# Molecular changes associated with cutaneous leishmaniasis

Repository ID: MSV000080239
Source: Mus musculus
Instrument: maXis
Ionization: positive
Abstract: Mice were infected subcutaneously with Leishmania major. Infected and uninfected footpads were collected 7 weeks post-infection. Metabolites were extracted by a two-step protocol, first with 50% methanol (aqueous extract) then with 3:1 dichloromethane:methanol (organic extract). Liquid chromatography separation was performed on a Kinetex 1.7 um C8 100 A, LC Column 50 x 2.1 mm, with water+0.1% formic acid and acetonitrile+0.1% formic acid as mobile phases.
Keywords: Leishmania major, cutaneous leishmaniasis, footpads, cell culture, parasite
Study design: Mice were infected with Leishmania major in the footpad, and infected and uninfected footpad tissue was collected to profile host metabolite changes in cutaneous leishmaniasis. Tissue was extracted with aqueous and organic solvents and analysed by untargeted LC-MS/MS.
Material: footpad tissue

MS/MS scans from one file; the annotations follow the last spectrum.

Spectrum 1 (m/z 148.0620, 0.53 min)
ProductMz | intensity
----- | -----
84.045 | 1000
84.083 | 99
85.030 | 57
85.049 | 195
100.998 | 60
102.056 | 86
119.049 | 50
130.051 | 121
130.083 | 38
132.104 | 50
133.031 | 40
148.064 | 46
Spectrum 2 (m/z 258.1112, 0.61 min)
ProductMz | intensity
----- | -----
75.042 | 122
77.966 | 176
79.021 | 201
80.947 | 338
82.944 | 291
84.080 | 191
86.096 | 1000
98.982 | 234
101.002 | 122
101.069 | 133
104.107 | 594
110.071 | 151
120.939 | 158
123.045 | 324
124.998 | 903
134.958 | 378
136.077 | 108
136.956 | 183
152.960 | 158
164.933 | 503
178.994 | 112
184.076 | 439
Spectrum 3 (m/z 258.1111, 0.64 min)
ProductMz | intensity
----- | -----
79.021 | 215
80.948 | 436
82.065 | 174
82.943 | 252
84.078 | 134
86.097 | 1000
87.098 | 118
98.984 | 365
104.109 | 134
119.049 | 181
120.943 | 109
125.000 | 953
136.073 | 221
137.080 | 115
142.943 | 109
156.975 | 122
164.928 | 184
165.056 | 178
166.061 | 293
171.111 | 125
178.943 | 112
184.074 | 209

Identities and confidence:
1 (148.0620): Tentative: glutamic acid (C5H9NO4, [M+H]+), NC(CCC(=O)O)C(=O)O, or a close isomer. Belongs to Organic acids and derivatives > Carboxylic acids and derivatives.
Peaks:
84.045 C4H6NO+ loss of CH2O2 + H2O
85.030 C4H5O2+ loss of CH5NO2
102.056 C4H8NO2+ loss of CH2O2
130.051 C5H8NO3+ loss of H2O
2 (258.1112): Ion formula C8H21NO6P+; adduct and structure open. Likely class: Glycerophospholipids. Estimated probability 0.92.
Peaks:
84.080 C5H10N+
86.096 C5H12N+
101.002 H6O4P+
104.107 C5H14NO+
123.045 C7H7O2+
124.998 C2H6O4P+
136.077 C8H10NO+
184.076 C5H15NO4P+ loss of C3H6O2
3 (258.1111): Ion formula C8H21NO6P+; adduct and structure open. Likely class: Glycerophospholipids.
Peaks:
82.065 C5H8N+
86.097 C5H12N+
98.984 H4O4P+
119.049 C8H7O+
125.000 C2H6O4P+
184.074 C5H15NO4P+ loss of C3H6O2
